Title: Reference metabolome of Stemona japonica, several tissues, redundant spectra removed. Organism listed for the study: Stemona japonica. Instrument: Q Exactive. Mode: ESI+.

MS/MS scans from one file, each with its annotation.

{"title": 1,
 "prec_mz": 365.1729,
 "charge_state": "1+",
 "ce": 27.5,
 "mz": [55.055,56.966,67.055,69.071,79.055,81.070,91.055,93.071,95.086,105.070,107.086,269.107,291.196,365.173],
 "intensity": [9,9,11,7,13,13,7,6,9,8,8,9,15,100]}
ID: Assigned ions: 291.196 C18H27O3+, 81.070 C6H9+, 79.055 C6H7+, 67.055 C5H7+. C18H30KO5+; most likely C18H30O5 as [M+K]+. No structure assigned.

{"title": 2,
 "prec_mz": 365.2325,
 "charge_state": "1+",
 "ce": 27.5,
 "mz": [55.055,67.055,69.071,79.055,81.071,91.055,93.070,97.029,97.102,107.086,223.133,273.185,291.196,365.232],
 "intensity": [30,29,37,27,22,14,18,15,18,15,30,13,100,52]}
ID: Fragment formulas: 291.196 C18H27O3+, 223.133 C13H19O3+, 69.071 C5H9+, 55.055 C4H7+. Composition C21H33O5+; not identified further.

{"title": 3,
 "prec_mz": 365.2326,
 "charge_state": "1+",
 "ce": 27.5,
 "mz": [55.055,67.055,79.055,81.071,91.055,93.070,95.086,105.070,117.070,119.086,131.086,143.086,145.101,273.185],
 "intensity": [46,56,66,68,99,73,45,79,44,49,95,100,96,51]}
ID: Peaks explained: 145.101 C11H13+, 143.086 C11H11+, 131.086 C10H11+, 91.055 C7H7+. Composition C21H33O5+; not identified further.

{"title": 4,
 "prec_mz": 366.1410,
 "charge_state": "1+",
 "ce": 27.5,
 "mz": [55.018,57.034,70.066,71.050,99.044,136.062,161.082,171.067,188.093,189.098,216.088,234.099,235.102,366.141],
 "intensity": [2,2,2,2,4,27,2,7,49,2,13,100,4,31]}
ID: Fragments: 234.099 C10H12N5O2+, 188.093 C9H10N5+. Level 3: related to the [M+H]+ ion of Tecadenoson, OCC1OC(n2cnc3c(NC4CCOC4)ncnc32)C(O)C1O, with +CO (+27.9949 Da). That gives C15H19N5O6 ([M+H]+). The scaffold is a hypothesis.

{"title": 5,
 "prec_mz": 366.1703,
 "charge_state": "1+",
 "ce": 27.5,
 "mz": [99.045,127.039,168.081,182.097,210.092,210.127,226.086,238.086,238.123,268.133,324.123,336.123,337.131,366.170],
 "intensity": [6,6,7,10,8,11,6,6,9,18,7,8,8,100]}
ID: Fragment formulas: 268.133 C17H18NO2+, 210.127 C15H16N+. Composition C22H24NO4+; not identified further.

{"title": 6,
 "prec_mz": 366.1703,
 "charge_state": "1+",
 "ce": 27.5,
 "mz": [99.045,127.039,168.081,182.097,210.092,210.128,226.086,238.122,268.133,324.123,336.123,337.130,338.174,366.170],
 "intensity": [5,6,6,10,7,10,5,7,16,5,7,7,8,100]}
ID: Main product ions: 268.133 C17H18NO2+, 210.128 C15H16N+, 182.097 C13H12N+. Composition C22H24NO4+; not identified further.

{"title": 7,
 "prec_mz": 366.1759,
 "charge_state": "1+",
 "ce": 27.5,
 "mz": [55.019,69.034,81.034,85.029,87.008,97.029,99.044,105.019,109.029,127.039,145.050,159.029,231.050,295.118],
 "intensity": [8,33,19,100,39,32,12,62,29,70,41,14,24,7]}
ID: Assigned ions: 145.050 C6H9O4+, 127.039 C6H7O3+, 105.019 C3H5O4+, 87.008 C3H3O3+, 85.029 C4H5O2+, 69.034 C4H5O+. C15H28NO9+; most likely C15H24O9 as [M+NH4]+. No structure assigned.
Candidates for C15H24O9 [M+NH4]+, with the chance of each: CCC=CCCOC1OC(COC(=O)CC(=O)O)C(O)C(O)C1O, p=43%; not listed, p=57%

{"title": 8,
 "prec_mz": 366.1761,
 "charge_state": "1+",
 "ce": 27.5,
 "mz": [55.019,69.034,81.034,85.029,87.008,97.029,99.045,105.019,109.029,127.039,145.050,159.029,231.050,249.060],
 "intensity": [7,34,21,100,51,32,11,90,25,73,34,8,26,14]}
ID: Assigned ions: 105.019 C3H5O4+, 85.029 C4H5O2+. C15H28NO9+; most likely C15H24O9 as [M+NH4]+. No structure assigned.
Candidates for C15H24O9 [M+NH4]+, with the chance of each: CCC=CCCOC1OC(COC(=O)CC(=O)O)C(O)C(O)C1O, p=43%; not listed, p=57%

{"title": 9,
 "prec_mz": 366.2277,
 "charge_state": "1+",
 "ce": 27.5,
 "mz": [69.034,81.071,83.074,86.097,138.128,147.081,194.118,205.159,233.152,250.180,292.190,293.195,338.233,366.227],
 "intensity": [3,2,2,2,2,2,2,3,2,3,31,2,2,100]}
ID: Peaks explained: 292.190 C17H26NO3+, 250.180 C15H24NO2+, 69.034 C4H5O+. C20H32NO5+; most likely C20H31NO5 as [M+H]+. No structure assigned.

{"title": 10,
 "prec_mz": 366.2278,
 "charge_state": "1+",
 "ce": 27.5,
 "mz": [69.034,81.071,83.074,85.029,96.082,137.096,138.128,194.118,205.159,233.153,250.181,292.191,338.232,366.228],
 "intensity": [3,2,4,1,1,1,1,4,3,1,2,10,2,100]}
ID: Peaks explained: 292.191 C17H26NO3+, 194.118 C11H16NO2+. C20H32NO5+; most likely C20H31NO5 as [M+H]+. No structure assigned.

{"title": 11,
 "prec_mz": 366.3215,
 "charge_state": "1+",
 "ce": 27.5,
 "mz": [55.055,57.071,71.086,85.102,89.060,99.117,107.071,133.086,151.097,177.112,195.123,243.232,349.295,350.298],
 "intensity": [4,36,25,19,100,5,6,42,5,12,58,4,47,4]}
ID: Peaks explained: 349.295 C19H41O5+, 195.123 C8H19O5+. C19H44NO5+; most likely C19H40O5 as [M+NH4]+. No structure assigned.
Candidates for C19H40O5 [M+NH4]+, with the chance of each: 2-[2-[2-(2-undecoxyethoxy)ethoxy]ethoxy]ethanol, CCCCCCCCCCCOCCOCCOCCOCCO, p=50%; 2-[2-[2-[2-(9-methyldecoxy)ethoxy]ethoxy]ethoxy]ethanol, CC(C)CCCCCCCCOCCOCCOCCOCCO, p=4%; not listed, p=46%

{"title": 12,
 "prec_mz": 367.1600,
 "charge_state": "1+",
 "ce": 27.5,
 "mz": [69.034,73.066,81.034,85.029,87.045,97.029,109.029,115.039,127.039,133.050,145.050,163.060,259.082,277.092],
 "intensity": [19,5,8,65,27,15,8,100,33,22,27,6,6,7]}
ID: Assigned ions: 145.050 C6H9O4+, 133.050 C5H9O4+, 127.039 C6H7O3+, 115.039 C5H7O3+, 87.045 C4H7O2+, 85.029 C4H5O2+. C15H27O10+; most likely C15H26O10 as [M+H]+. No structure assigned.

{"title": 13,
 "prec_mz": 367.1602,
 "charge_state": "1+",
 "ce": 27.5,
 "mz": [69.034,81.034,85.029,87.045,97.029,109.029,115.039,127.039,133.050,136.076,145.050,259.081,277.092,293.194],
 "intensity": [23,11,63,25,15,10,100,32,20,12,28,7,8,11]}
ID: Fragments: 127.039 C6H7O3+, 115.039 C5H7O3+, 85.029 C4H5O2+. C15H27O10+; most likely C15H26O10 as [M+H]+. No structure assigned.

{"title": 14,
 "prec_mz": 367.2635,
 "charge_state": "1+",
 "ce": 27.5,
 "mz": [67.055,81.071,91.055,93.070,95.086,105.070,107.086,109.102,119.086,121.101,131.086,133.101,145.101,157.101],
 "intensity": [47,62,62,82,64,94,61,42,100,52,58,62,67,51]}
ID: Fragment formulas: 145.101 C11H13+, 133.101 C10H13+, 119.086 C9H11+, 105.070 C8H9+, 95.086 C7H11+, 93.070 C7H9+. Composition C25H35O2+; not identified further. Likely class: Prenol lipids.
Candidates, with the chance of each: CC(C=O)=CC=CC=C(C)C=CC=C(C)C=CC1C(C)=CC(O)CC1(C)C as [M+H]+, p=19%; CC(C=O)=CC=CC=C(C)C=CC=C(C)C=CC1(O)C(C)(C)CCCC1(C)O as [M+H-H2O]+, p=8%; not listed, p=73%

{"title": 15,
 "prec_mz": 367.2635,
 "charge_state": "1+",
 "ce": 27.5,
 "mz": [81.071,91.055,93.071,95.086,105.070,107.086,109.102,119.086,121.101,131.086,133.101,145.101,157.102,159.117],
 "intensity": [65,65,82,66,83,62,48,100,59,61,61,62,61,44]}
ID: Main product ions: 119.086 C9H11+, 105.070 C8H9+, 95.086 C7H11+, 93.071 C7H9+. Composition C25H35O2+; not identified further.
Candidates, with the chance of each: CC(C=O)=CC=CC=C(C)C=CC=C(C)C=CC1C(C)=CC(O)CC1(C)C as [M+H]+, p=19%; CC(C=O)=CC=CC=C(C)C=CC=C(C)C=CC1(O)C(C)(C)CCCC1(C)O as [M+H-H2O]+, p=8%; not listed, p=73%

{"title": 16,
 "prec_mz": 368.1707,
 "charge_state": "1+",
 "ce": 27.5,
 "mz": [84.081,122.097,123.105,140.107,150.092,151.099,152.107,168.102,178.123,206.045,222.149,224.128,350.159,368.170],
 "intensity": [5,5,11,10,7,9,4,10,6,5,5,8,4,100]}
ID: Fragments: 224.128 C12H18NO3+, 168.102 C9H14NO2+, 140.107 C8H14NO+. C18H26NO7+; most likely C18H25NO7 as [M+H]+. No structure assigned.
Candidates for C18H25NO7 [M+H]+, with the chance of each: CC1OC12C(=O)OC1CCN(C)CC=C(COC(=O)C(C)(O)C2C)C1=O, p=37%; not listed, p=63%

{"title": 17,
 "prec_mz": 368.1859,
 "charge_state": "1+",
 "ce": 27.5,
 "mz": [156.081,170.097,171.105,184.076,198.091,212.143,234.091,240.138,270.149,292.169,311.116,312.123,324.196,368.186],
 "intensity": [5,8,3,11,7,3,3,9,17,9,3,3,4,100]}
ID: Main product ions: 270.149 C17H20NO2+, 184.076 C12H10NO+. Formula only (level 4): ion C22H26NO4+; adduct uncertain.

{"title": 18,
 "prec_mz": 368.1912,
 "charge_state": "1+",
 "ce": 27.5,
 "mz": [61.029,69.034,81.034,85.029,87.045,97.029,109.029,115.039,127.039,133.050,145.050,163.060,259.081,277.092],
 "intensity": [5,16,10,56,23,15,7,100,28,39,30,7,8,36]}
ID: Peaks explained: 115.039 C5H7O3+, 85.029 C4H5O2+. C15H30NO9+; most likely C15H26O9 as [M+NH4]+. No structure assigned.

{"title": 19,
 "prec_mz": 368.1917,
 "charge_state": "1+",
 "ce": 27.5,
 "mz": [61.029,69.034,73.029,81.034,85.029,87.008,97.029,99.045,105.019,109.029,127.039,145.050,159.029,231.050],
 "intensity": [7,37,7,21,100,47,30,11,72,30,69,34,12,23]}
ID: Fragments: 105.019 C3H5O4+, 85.029 C4H5O2+. C15H30NO9+; most likely C15H26O9 as [M+NH4]+. No structure assigned.
Candidates for C15H26O9 [M+NH4]+, with the chance of each: CCCCCCOC1OC(COC(=O)CC(=O)O)C(O)C(O)C1O (in silico), p=18%; not listed, p=82%

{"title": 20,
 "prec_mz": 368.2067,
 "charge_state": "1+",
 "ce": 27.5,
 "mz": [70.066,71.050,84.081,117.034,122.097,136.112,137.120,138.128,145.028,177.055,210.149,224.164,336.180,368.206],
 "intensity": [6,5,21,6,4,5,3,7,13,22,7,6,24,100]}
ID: Main product ions: 336.180 C18H26NO5+, 177.055 C10H9O3+, 84.081 C5H10N+. C19H30NO6+; most likely C19H29NO6 as [M+H]+. No structure assigned.

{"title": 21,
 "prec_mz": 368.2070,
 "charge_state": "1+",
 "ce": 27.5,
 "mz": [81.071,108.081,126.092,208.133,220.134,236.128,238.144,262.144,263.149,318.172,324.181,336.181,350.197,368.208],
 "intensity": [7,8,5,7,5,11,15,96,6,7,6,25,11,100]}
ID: Fragment formulas: 350.197 C19H28NO5+, 336.181 C18H26NO5+, 262.144 C15H20NO3+, 238.144 C13H20NO3+. C19H30NO6+; most likely C19H29NO6 as [M+H]+. No structure assigned.
Candidates for C19H29NO6 [M+H]+, with the chance of each: COC1CCCN2C(C3CC(C)C(=O)O3)CCC2C12OC(=O)C(C)C2O (in silico), p=11%; COC1CCCN2C(C3CC(C)C(=O)O3)C(O)CC2C12CC(C)C(=O)O2 (in silico), p=3%; COC1CCCN2C(C3OC(=O)C(C)C3O)CCC2C12CC(C)C(=O)O2 (in silico), p=3%; not listed, p=83%

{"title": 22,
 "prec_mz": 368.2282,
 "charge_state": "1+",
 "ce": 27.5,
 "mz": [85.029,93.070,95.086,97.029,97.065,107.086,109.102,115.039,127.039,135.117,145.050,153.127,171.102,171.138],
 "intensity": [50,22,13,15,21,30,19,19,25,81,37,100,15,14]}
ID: Fragment formulas: 153.127 C10H17O+, 145.050 C6H9O4+, 135.117 C10H15+, 127.039 C6H7O3+, 107.086 C8H11+, 85.029 C4H5O2+. C16H34NO8+; most likely C16H30O8 as [M+NH4]+. No structure assigned.

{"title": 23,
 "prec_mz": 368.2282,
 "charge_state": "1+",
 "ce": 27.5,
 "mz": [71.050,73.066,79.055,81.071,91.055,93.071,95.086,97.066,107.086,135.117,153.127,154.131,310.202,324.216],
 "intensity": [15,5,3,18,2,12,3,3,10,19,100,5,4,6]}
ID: Fragment formulas: 153.127 C10H17O+, 135.117 C10H15+. C16H34NO8+; most likely C16H30O8 as [M+NH4]+. No structure assigned.

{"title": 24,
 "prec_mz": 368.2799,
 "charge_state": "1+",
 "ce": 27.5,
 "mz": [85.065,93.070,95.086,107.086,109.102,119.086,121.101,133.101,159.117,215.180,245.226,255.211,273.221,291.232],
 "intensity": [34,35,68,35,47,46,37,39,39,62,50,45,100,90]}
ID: Peaks explained: 291.232 C19H31O2+, 273.221 C19H29O+, 245.226 C18H29+, 119.086 C9H11+, 109.102 C8H13+, 95.086 C7H11+. C21H38NO4+; most likely C21H34O4 as [M+NH4]+. No structure assigned.

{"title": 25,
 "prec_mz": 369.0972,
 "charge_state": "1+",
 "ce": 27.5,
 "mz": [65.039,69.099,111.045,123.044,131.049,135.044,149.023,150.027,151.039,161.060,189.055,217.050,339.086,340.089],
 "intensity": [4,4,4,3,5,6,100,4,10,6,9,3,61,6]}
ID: Main product ions: 339.086 C19H15O6+, 151.039 C8H7O3+, 149.023 C8H5O3+. Composition C20H17O7+; not identified further.

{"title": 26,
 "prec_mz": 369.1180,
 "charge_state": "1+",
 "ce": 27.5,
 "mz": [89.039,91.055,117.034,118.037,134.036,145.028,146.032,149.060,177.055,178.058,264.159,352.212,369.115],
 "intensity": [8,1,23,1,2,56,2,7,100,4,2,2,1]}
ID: Main product ions: 177.055 C10H9O3+, 149.060 C9H9O2+, 145.028 C9H5O2+, 117.034 C8H5O+, 89.039 C7H5+. C17H20O9, seen as [M+H]+. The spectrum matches 4-Feruloylquinic acid, COc1cc(C=CC(=O)OC2C(O)CC(O)(C(=O)O)CC2O)ccc1O (MSI level 2). The isomer 3-O-Feruloylquinic acid (COc1cc(C=CC(=O)OC2CC(O)(C(=O)O)CC(O)C2O)ccc1O) fits about as well.

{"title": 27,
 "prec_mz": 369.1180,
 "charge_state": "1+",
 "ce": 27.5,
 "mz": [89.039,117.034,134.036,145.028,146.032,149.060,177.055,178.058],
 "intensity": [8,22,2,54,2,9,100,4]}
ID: Assigned ions: 177.055 C10H9O3+, 149.060 C9H9O2+, 145.028 C9H5O2+, 117.034 C8H5O+. [M+H]+ of 4-Feruloylquinic acid (C17H20O9); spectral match. COc1cc(C=CC(=O)OC2C(O)CC(O)(C(=O)O)CC2O)ccc1O Ambiguous: 3-O-Feruloylquinic acid (COc1cc(C=CC(=O)OC2CC(O)(C(=O)O)CC(O)C2O)ccc1O) fits too.

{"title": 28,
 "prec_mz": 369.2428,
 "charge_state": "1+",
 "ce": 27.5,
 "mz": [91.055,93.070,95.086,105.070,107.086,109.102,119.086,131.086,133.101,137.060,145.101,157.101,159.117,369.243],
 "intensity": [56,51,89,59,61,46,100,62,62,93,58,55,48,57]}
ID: Fragment formulas: 137.060 C8H9O2+, 119.086 C9H11+. Composition C24H33O3+; not identified further.

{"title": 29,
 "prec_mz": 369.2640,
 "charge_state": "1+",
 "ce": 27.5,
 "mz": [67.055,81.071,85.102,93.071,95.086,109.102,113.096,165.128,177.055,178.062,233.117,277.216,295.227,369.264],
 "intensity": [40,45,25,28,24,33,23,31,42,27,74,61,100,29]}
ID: Fragments: 295.227 C18H31O3+, 277.216 C18H29O2+, 81.071 C6H9+. Composition C21H37O5+; not identified further.

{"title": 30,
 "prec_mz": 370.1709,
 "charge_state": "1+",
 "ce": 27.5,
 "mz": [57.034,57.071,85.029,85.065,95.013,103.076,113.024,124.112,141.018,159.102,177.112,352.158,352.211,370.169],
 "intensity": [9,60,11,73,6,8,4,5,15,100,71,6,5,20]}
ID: Main product ions: 177.112 C8H17O4+, 159.102 C8H15O3+, 141.018 C6H5O4+, 85.065 C5H9O+, 85.029 C4H5O2+, 57.071 C4H9+. Composition C14H28NO10+; not identified further.

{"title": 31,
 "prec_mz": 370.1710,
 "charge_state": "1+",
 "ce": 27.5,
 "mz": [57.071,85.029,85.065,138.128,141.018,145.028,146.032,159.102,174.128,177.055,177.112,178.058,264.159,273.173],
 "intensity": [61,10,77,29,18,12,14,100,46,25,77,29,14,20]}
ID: Peaks explained: 177.112 C8H17O4+, 159.102 C8H15O3+. Composition C14H28NO10+; not identified further.

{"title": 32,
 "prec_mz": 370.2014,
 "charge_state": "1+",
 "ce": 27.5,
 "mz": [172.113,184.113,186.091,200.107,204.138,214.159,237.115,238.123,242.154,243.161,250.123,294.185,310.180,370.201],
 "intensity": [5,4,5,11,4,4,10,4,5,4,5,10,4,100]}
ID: Fragments: 294.185 C20H24NO+, 250.123 C17H16NO+, 242.154 C16H20NO+, 200.107 C13H14NO+, 186.091 C12H12NO+, 172.113 C12H14N+. Composition C22H28NO4+; not identified further.

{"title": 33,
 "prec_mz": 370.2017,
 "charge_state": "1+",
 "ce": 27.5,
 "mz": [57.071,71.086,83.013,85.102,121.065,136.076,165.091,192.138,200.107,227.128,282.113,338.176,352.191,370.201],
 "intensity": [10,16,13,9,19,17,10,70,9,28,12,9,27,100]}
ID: Main product ions: 352.191 C22H26NO3+, 227.128 C12H19O4+, 192.138 C12H18NO+, 136.076 C8H10NO+, 121.065 C8H9O+, 71.086 C5H11+. Composition C22H28NO4+; not identified further.
